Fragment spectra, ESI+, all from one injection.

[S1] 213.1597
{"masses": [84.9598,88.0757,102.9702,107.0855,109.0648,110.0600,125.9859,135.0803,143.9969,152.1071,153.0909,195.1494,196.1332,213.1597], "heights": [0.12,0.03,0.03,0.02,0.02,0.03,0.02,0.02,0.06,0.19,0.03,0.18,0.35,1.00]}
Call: Ion formula C11H21N2O2+; adduct and structure open. Observed at 3.2 min.
Peaks: 88.0757 C4H10NO+; 107.0855 C8H11+; 109.0648 C7H9O+; 110.0600 C6H8NO+; 135.0803 C9H11O+ (loss of C2H10N2O); 152.1071 C9H14NO+ (loss of C2H7NO); 153.0909 C9H13O2+ (loss of C2H8N2); 195.1494 C11H19N2O+ (loss of H2O); 196.1332 C11H18NO2+ (loss of NH3); 213.1597 C11H21N2O2+ (precursor)

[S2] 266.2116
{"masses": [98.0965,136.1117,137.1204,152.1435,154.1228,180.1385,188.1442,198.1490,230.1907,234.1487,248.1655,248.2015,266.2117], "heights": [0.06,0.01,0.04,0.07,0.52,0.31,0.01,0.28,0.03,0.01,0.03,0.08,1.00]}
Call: Ion formula C16H28NO2+; adduct and structure open. Observed at 3.6 min.
Peaks: 98.0965 C6H12N+; 152.1435 C10H18N+; 154.1228 C9H16NO+; 180.1385 C11H18NO+ (loss of C5H10O); 198.1490 C11H20NO2+ (loss of C5H8); 230.1907 C16H24N+ (loss of 2 H2O); 248.2015 C16H26NO+ (loss of H2O); 266.2117 C16H28NO2+ (precursor)

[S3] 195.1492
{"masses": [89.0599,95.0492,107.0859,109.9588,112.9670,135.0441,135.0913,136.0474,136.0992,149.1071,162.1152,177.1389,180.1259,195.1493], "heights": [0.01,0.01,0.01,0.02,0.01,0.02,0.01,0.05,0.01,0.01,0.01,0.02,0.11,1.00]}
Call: Ion formula C11H19N2O+; adduct and structure open. Observed at 4.0 min.
Peaks: 95.0492 C6H7O+; 107.0859 C8H11+ (loss of C3H8N2O); 135.0913 C8H11N2+ (loss of C3H8O); 149.1071 C9H13N2+ (loss of C2H6O); 177.1389 C11H17N2+ (loss of H2O); 180.1259 C10H16N2O+•; 195.1493 C11H19N2O+ (precursor)

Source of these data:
Source given for the study: environmental samples
Mass spectrometer: Q Exactive
Material: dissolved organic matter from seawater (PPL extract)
Extract: solid phase extraction (PPL), methanol
Setting: oxycline
Method: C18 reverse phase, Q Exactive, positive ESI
Study: Lab ETNP 2017 and 2018
Accession: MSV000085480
